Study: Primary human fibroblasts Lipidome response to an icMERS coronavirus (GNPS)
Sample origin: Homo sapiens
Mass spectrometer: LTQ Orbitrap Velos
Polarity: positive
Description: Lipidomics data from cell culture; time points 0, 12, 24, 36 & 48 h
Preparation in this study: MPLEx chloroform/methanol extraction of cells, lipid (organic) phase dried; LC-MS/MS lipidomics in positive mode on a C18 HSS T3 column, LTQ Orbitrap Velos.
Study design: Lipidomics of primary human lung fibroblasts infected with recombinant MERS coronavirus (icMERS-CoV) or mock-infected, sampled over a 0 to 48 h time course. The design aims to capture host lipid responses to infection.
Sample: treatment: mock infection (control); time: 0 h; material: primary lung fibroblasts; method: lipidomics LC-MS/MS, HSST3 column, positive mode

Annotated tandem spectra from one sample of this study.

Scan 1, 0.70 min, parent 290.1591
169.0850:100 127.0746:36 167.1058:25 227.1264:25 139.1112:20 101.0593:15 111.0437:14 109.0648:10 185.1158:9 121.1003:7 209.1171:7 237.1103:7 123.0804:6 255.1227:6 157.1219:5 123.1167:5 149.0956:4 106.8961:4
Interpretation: Likely formula C13H20O6 ([M+NH4]+, ion C13H24NO6+). Estimated probability 0.92.
Ranked candidates for C13H20O6 [M+NH4]+: 0.05 6,8-dioxotridecanedioic acid, O=C(O)CCCCC(=O)CC(=O)CCCCC(=O)O | 0.03 CCC1CC(=O)OC(C)CC(=O)OC(C)CC(=O)O1 | 0.03 CC(C)(CC(=O)CC(=O)CC(C)(C)C(=O)O)C(=O)O (in silico) | 0.89 not listed
Peaks: m/z 255.1227 C13H19O5+ | m/z 237.1103 C13H17O4+ | m/z 227.1264 C12H19O4+ | m/z 209.1171 C12H17O3+ | m/z 185.1158 C10H17O3+ | m/z 169.0850 C9H13O3+ | m/z 167.1058 C10H15O2+ | m/z 157.1219 C9H17O2+ | m/z 149.0956 C10H13O+ | m/z 139.1112 C9H15O+ | m/z 127.0746 C7H11O2+ | m/z 123.1167 C9H15+ | m/z 123.0804 C8H11O+ | m/z 121.1003 C9H13+ | m/z 111.0437 C6H7O2+ | m/z 109.0648 C7H9O+ | m/z 101.0593 C5H9O2+

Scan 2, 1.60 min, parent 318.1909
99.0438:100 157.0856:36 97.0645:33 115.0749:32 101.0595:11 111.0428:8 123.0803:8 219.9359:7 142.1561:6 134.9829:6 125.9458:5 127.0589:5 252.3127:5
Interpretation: Likely formula C15H24O6 ([M+NH4]+, ion C15H28NO6+). Estimated probability 0.90.
Peaks: m/z 157.0856 C8H13O3+ | m/z 123.0803 C8H11O+ | m/z 115.0749 C6H11O2+ | m/z 111.0428 C6H7O2+ | m/z 101.0595 C5H9O2+ | m/z 99.0438 C5H7O2+ | m/z 97.0645 C6H9O+

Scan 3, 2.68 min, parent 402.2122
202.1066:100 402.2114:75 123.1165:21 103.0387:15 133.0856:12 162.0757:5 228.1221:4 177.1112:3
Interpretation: Likely formula C19H31NO8 ([M+H]+, ion C19H32NO8+). Class: Carboxylic acids and derivatives. Estimated probability 0.93.
Ranked candidates for C19H31NO8 [M+H]+: 0.22 CC1(C)CC(OC(=O)CCC(=O)O)CC(C)(C)N1CCOC(=O)CCC(=O)O (in silico) | 0.78 not listed
Peaks: m/z 402.2114 C19H32NO8+ precursor | m/z 228.1221 C11H18NO4+ | m/z 202.1066 C9H16NO4+ | m/z 162.0757 C6H12NO4+ | m/z 133.0856 C6H13O3+ | m/z 123.1165 C9H15+ | m/z 103.0387 C4H7O3+

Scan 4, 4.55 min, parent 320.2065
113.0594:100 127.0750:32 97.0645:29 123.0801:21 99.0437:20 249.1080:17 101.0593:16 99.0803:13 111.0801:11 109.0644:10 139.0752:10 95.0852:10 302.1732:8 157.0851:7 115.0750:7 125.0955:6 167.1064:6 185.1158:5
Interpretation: Likely formula C15H26O6 ([M+NH4]+, ion C15H30NO6+). Estimated probability 0.94.
Ranked candidates for C15H26O6 [M+NH4]+: 0.21 CC1(C)OCC(C2OC(C)(C)OC2C2COC(C)(C)O2)O1 | 0.79 not listed
Peaks: m/z 185.1158 C10H17O3+ | m/z 167.1064 C10H15O2+ | m/z 157.0851 C8H13O3+ | m/z 139.0752 C8H11O2+ | m/z 127.0750 C7H11O2+ | m/z 125.0955 C8H13O+ | m/z 123.0801 C8H11O+ | m/z 115.0750 C6H11O2+ | m/z 113.0594 C6H9O2+ | m/z 111.0801 C7H11O+ | m/z 109.0644 C7H9O+ | m/z 101.0593 C5H9O2+ | m/z 99.0803 C6H11O+ | m/z 99.0437 C5H7O2+ | m/z 97.0645 C6H9O+ | m/z 95.0852 C7H11+

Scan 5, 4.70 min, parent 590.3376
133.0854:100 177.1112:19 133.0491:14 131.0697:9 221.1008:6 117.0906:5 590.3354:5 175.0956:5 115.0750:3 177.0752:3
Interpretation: Likely formula C25H48O14 ([M+NH4]+, ion C25H52NO14+). Estimated probability 0.96.
Ranked candidates: 0.07 C=COCCOCCOCCOCCOCCOCCOCCOCCOCCOCCOCCOC(=O)O as [M+NH4]+ (in silico) | 0.06 NCCOCCOCCOCCOCCOCCOCCOCCOCCOCCOCCOCCOC(=O)O as [M+H]+ | 0.04 C=COC(=O)OCCOCCOCCOCCOCCOCCOCCOCCOCCOCCOCCO as [M+NH4]+ (in silico) | 0.83 not listed
Peaks: m/z 590.3354 C25H52NO14+ precursor | m/z 221.1008 C9H17O6+ | m/z 177.1112 C8H17O4+ | m/z 175.0956 C8H15O4+ | m/z 133.0854 C6H13O3+ | m/z 133.0491 C5H9O4+ | m/z 131.0697 C6H11O3+ | m/z 117.0906 C6H13O2+

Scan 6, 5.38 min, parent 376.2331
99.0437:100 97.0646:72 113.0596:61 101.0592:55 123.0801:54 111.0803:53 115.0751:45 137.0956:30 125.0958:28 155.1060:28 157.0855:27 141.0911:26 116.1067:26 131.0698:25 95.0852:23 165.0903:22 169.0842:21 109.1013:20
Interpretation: Ion formula C18H34NO7+; adduct and structure open. Estimated probability 0.98.
Peaks: m/z 169.0842 C9H13O3+ | m/z 165.0903 C10H13O2+ | m/z 157.0855 C8H13O3+ | m/z 155.1060 C9H15O2+ | m/z 141.0911 C8H13O2+ | m/z 137.0956 C9H13O+ | m/z 131.0698 C6H11O3+ | m/z 125.0958 C8H13O+ | m/z 123.0801 C8H11O+ | m/z 115.0751 C6H11O2+ | m/z 113.0596 C6H9O2+ | m/z 111.0803 C7H11O+ | m/z 109.1013 C8H13+ | m/z 101.0592 C5H9O2+ | m/z 99.0437 C5H7O2+ | m/z 97.0646 C6H9O+ | m/z 95.0852 C7H11+

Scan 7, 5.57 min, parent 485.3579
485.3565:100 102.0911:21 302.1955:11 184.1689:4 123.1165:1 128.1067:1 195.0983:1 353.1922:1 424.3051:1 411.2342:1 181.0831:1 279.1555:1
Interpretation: Likely formula C26H48N2O6 ([M+H]+, ion C26H49N2O6+). Estimated probability 0.95.
Ranked candidates for C26H48N2O6 [M+H]+: 0.49 CC1(C)CC(OC(=O)CCC(=O)OC2CC(C)(C)N(CCO)C(C)(C)C2)CC(C)(C)N1CCO | 0.08 CCON1C(C)(C)CC(OC(=O)CCC(=O)OC2CC(C)(C)N(OCC)C(C)(C)C2)CC1(C)C | 0.43 not listed
Peaks: m/z 485.3565 C26H49N2O6+ precursor | m/z 424.3051 C24H42NO5+ | m/z 302.1955 C15H28NO5+ | m/z 195.0983 C6H15N2O5+ | m/z 184.1689 C11H22NO+ | m/z 128.1067 C7H14NO+ | m/z 123.1165 C9H15+ | m/z 102.0911 C5H12NO+

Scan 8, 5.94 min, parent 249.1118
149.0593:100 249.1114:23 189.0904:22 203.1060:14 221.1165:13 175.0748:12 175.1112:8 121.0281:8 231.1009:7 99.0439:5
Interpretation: Ion formula C14H17O4+; adduct and structure open. Estimated probability 1.00.
Peaks: m/z 249.1114 C14H17O4+ precursor | m/z 231.1009 C14H15O3+ | m/z 221.1165 C13H17O3+ | m/z 203.1060 C13H15O2+ | m/z 189.0904 C12H13O2+ | m/z 175.1112 C12H15O+ | m/z 175.0748 C11H11O2+ | m/z 149.0593 C9H9O2+ | m/z 121.0281 C7H5O2+ | m/z 99.0439 C5H7O2+

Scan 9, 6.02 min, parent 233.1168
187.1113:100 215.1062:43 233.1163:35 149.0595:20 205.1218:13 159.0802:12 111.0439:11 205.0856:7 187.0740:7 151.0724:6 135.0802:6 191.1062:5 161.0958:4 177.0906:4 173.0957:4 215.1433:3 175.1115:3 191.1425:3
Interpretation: Ion formula C14H17O3+; adduct and structure open. Estimated probability 0.99.
Peaks: m/z 233.1163 C14H17O3+ precursor | m/z 215.1062 C14H15O2+ | m/z 205.1218 C13H17O2+ | m/z 205.0856 C12H13O3+ | m/z 191.1062 C12H15O2+ | m/z 187.1113 C13H15O+ | m/z 187.0740 C12H11O2+ | m/z 161.0958 C11H13O+ | m/z 159.0802 C11H11O+ | m/z 149.0595 C9H9O2+ | m/z 135.0802 C9H11O+ | m/z 111.0439 C6H7O2+

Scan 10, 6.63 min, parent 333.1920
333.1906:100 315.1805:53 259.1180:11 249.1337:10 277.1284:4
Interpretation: Likely formula C17H24N4O3 ([M+H]+, ion C17H25N4O3+). Estimated probability 0.99.
Ranked candidates for C17H24N4O3 [M+H]+: 0.13 CN(C)c1cc2c(cc1NC(=O)C(C)(C)C)n(C)c(=O)c(=O)n2C | 0.07 CC(C)c1cnc2c(c1NC(=O)C(C)(C)C)c(=O)n(C)c(=O)n2C | 0.05 CCCc1cnc2c(c1NC(=O)C(C)(C)C)c(=O)n(C)c(=O)n2C | 0.75 not listed
Peaks: m/z 333.1906 C17H25N4O3+ precursor | m/z 315.1805 C17H23N4O2+ | m/z 277.1284 C13H17N4O3+ | m/z 259.1180 C13H15N4O2+ | m/z 249.1337 C12H17N4O2+

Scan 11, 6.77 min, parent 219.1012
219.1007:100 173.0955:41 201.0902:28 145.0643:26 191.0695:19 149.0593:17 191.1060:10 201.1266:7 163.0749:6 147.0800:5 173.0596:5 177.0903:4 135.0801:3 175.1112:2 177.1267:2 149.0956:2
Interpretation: Ion formula C13H15O3+; adduct and structure open. Estimated probability 1.00.
Peaks: m/z 219.1007 C13H15O3+ precursor | m/z 201.0902 C13H13O2+ | m/z 191.1060 C12H15O2+ | m/z 191.0695 C11H11O3+ | m/z 177.0903 C11H13O2+ | m/z 175.1112 C12H15O+ | m/z 173.0955 C12H13O+ | m/z 173.0596 C11H9O2+ | m/z 163.0749 C10H11O2+ | m/z 149.0593 C9H9O2+ | m/z 147.0800 C10H11O+ | m/z 145.0643 C10H9O+ | m/z 135.0801 C9H11O+

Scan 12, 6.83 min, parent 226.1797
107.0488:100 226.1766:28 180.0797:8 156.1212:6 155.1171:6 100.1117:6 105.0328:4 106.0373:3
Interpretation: Ion formula C13H24NO2+; adduct and structure open. Estimated probability 0.94.
Peaks: m/z 107.0488 C7H7O+ | m/z 105.0328 C7H5O+ | m/z 100.1117 C6H14N+

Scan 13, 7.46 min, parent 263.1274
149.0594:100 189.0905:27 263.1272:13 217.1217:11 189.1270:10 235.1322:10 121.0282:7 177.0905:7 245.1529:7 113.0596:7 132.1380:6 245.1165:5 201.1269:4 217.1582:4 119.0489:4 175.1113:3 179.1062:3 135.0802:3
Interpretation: Ion formula C15H19O4+; adduct and structure open. Estimated probability 1.00.
Peaks: m/z 263.1272 C15H19O4+ precursor | m/z 245.1165 C15H17O3+ | m/z 235.1322 C14H19O3+ | m/z 217.1217 C14H17O2+ | m/z 201.1269 C14H17O+ | m/z 189.1270 C13H17O+ | m/z 189.0905 C12H13O2+ | m/z 177.0905 C11H13O2+ | m/z 149.0594 C9H9O2+ | m/z 121.0282 C7H5O2+ | m/z 113.0596 C6H9O2+

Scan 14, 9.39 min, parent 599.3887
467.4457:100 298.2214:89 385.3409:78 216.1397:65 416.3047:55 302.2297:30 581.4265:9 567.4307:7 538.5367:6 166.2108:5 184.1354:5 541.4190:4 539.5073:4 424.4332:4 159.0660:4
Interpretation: No confident match or formula.

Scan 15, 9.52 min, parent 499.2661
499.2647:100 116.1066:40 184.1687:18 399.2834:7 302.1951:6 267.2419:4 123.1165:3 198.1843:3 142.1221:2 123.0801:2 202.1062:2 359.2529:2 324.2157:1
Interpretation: No confident match or formula.

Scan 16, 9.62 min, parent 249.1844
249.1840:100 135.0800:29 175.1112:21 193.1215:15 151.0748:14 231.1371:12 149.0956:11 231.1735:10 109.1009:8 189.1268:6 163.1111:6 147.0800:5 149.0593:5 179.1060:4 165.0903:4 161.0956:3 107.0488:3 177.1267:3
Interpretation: Ion formula C16H25O2+; adduct and structure open. Estimated probability 1.00.
Peaks: m/z 249.1840 C16H25O2+ precursor | m/z 231.1735 C16H23O+ | m/z 193.1215 C12H17O2+ | m/z 189.1268 C13H17O+ | m/z 179.1060 C11H15O2+ | m/z 177.1267 C12H17O+ | m/z 175.1112 C12H15O+ | m/z 165.0903 C10H13O2+ | m/z 163.1111 C11H15O+ | m/z 161.0956 C11H13O+ | m/z 151.0748 C9H11O2+ | m/z 149.0956 C10H13O+ | m/z 149.0593 C9H9O2+ | m/z 147.0800 C10H11O+ | m/z 135.0800 C9H11O+ | m/z 109.1009 C8H13+ | m/z 107.0488 C7H7O+

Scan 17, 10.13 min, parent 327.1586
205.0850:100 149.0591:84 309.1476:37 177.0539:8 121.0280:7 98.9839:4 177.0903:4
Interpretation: Ion formula C20H23O4+; adduct and structure open. Class: Organooxygen compounds. Estimated probability 1.00.
Peaks: m/z 309.1476 C20H21O3+ | m/z 205.0850 C12H13O3+ | m/z 177.0539 C10H9O3+ | m/z 149.0591 C9H9O2+ | m/z 121.0280 C7H5O2+

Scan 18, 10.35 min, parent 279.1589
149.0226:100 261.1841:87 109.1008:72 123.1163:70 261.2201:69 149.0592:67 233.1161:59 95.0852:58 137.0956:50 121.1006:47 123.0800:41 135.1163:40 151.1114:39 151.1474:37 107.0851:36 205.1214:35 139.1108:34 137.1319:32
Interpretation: Likely formula C16H22O4 ([M+H]+, ion C16H23O4+). Estimated probability 1.00.
Ranked candidates for C16H22O4 [M+H]+: 0.27 Dibutyl phthalate, CCCCOC(=O)c1ccccc1C(=O)OCCCC | 0.04 Octyl hydrogen phthalate, CCCCCCCCOC(=O)c1ccccc1C(=O)O | 0.69 not listed
Peaks: m/z 233.1161 C14H17O3+ | m/z 205.1214 C13H17O2+ | m/z 151.1474 C11H19+ | m/z 151.1114 C10H15O+ | m/z 149.0592 C9H9O2+ | m/z 149.0226 C8H5O3+ | m/z 139.1108 C9H15O+ | m/z 137.1319 C10H17+ | m/z 137.0956 C9H13O+ | m/z 135.1163 C10H15+ | m/z 123.1163 C9H15+ | m/z 123.0800 C8H11O+ | m/z 121.1006 C9H13+ | m/z 109.1008 C8H13+ | m/z 107.0851 C8H11+ | m/z 95.0852 C7H11+

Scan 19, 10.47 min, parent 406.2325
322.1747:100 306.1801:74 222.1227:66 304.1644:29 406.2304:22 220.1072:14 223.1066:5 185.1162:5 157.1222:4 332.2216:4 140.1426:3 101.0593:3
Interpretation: Likely formula C21H31N3O5 ([M+H]+, ion C21H32N3O5+). Estimated probability 0.91.
Peaks: m/z 406.2304 C21H32N3O5+ precursor | m/z 332.2216 C20H30NO3+ | m/z 322.1747 C16H24N3O4+ | m/z 306.1801 C16H24N3O3+ | m/z 304.1644 C16H22N3O3+ | m/z 223.1066 C11H15N2O3+ | m/z 222.1227 C11H16N3O2+ | m/z 220.1072 C11H14N3O2+ | m/z 185.1162 C10H17O3+ | m/z 157.1222 C9H17O2+

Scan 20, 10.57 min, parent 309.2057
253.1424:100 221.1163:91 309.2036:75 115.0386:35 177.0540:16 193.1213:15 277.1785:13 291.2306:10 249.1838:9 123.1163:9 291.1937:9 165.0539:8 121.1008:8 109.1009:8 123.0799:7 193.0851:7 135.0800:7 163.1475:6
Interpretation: Ion formula C18H29O4+; adduct and structure open. Estimated probability 0.99.
Peaks: m/z 309.2036 C18H29O4+ precursor | m/z 291.1937 C18H27O3+ | m/z 277.1785 C17H25O3+ | m/z 253.1424 C14H21O4+ | m/z 249.1838 C16H25O2+ | m/z 221.1163 C13H17O3+ | m/z 193.1213 C12H17O2+ | m/z 193.0851 C11H13O3+ | m/z 165.0539 C9H9O3+ | m/z 163.1475 C12H19+ | m/z 135.0800 C9H11O+ | m/z 123.1163 C9H15+ | m/z 123.0799 C8H11O+ | m/z 121.1008 C9H13+ | m/z 115.0386 C5H7O3+ | m/z 109.1009 C8H13+

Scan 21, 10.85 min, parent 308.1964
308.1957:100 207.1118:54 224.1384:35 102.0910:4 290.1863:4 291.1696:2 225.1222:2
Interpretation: Ion formula C16H26N3O3+; adduct and structure open. Estimated probability 1.00.
Peaks: m/z 308.1957 C16H26N3O3+ precursor | m/z 291.1696 C16H23N2O3+ | m/z 290.1863 C16H24N3O2+ | m/z 224.1384 C11H18N3O2+ | m/z 207.1118 C11H15N2O2+ | m/z 102.0910 C5H12NO+

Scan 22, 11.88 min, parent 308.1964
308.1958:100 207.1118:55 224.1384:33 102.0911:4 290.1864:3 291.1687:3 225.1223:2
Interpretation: Ion formula C16H26N3O3+; adduct and structure open. Estimated probability 1.00.
Peaks: m/z 308.1958 C16H26N3O3+ precursor | m/z 291.1687 C16H23N2O3+ | m/z 290.1864 C16H24N3O2+ | m/z 224.1384 C11H18N3O2+ | m/z 207.1118 C11H15N2O2+ | m/z 102.0911 C5H12NO+

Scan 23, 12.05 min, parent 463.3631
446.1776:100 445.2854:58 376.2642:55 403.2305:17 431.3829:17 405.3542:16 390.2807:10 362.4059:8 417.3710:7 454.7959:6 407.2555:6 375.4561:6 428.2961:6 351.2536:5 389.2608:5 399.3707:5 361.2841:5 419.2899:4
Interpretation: No confident match or formula.

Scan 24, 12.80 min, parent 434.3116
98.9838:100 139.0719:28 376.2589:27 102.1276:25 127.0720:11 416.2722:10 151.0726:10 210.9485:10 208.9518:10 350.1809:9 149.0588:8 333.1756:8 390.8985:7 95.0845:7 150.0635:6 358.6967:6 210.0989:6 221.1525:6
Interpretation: Unassigned.

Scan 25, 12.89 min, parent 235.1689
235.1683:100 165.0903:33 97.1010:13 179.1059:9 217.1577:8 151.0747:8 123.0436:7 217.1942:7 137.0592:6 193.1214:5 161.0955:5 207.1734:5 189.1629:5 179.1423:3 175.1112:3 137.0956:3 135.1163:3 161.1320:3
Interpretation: Likely formula C15H22O2 ([M+H]+, ion C15H23O2+). Estimated probability 0.93.
Peaks: m/z 235.1683 C15H23O2+ precursor | m/z 217.1577 C15H21O+ | m/z 207.1734 C14H23O+ | m/z 193.1214 C12H17O2+ | m/z 189.1629 C14H21+ | m/z 179.1423 C12H19O+ | m/z 179.1059 C11H15O2+ | m/z 175.1112 C12H15O+ | m/z 165.0903 C10H13O2+ | m/z 161.1320 C12H17+ | m/z 161.0955 C11H13O+ | m/z 151.0747 C9H11O2+ | m/z 137.0956 C9H13O+ | m/z 137.0592 C8H9O2+ | m/z 135.1163 C10H15+ | m/z 123.0436 C7H7O2+ | m/z 97.1010 C7H13+

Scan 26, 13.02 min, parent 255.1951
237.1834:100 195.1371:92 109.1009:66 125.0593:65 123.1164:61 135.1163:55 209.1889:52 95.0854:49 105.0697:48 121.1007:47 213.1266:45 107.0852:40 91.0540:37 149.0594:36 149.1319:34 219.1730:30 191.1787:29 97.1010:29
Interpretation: Ion formula C15H27O3+; adduct and structure open. Estimated probability 1.00.
Peaks: m/z 237.1834 C15H25O2+ | m/z 219.1730 C15H23O+ | m/z 209.1889 C14H25O+ | m/z 195.1371 C12H19O2+ | m/z 191.1787 C14H23+ | m/z 149.1319 C11H17+ | m/z 135.1163 C10H15+ | m/z 125.0593 C7H9O2+ | m/z 123.1164 C9H15+ | m/z 121.1007 C9H13+ | m/z 109.1009 C8H13+ | m/z 107.0852 C8H11+ | m/z 105.0697 C8H9+ | m/z 97.1010 C7H13+ | m/z 95.0854 C7H11+ | m/z 91.0540 C7H7+

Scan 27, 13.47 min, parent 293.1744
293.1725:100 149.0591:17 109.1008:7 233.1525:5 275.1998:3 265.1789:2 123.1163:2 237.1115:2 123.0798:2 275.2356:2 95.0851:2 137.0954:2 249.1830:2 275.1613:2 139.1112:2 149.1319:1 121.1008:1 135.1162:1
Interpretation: Ion formula C17H25O4+; adduct and structure open. Estimated probability 1.00.
Peaks: m/z 293.1725 C17H25O4+ precursor | m/z 275.1613 C17H23O3+ | m/z 265.1789 C16H25O3+ | m/z 249.1830 C16H25O2+ | m/z 237.1115 C13H17O4+ | m/z 233.1525 C15H21O2+ | m/z 149.1319 C11H17+ | m/z 149.0591 C9H9O2+ | m/z 139.1112 C9H15O+ | m/z 137.0954 C9H13O+ | m/z 135.1162 C10H15+ | m/z 123.1163 C9H15+ | m/z 123.0798 C8H11O+ | m/z 121.1008 C9H13+ | m/z 109.1008 C8H13+ | m/z 95.0851 C7H11+

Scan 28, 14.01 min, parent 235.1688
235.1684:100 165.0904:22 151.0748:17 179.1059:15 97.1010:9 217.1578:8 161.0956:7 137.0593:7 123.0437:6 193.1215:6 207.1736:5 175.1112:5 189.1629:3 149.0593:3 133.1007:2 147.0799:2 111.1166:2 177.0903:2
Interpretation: Ion formula C15H23O2+; adduct and structure open. Estimated probability 1.00.
Peaks: m/z 235.1684 C15H23O2+ precursor | m/z 217.1578 C15H21O+ | m/z 207.1736 C14H23O+ | m/z 193.1215 C12H17O2+ | m/z 189.1629 C14H21+ | m/z 179.1059 C11H15O2+ | m/z 177.0903 C11H13O2+ | m/z 175.1112 C12H15O+ | m/z 165.0904 C10H13O2+ | m/z 161.0956 C11H13O+ | m/z 151.0748 C9H11O2+ | m/z 149.0593 C9H9O2+ | m/z 147.0799 C10H11O+ | m/z 137.0593 C8H9O2+ | m/z 133.1007 C10H13+ | m/z 123.0437 C7H7O2+ | m/z 111.1166 C8H15+ | m/z 97.1010 C7H13+

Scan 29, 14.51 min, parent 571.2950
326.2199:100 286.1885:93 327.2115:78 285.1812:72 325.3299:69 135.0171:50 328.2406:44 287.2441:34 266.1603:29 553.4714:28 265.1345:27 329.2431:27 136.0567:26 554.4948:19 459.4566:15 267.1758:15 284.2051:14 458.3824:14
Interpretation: Unknown.
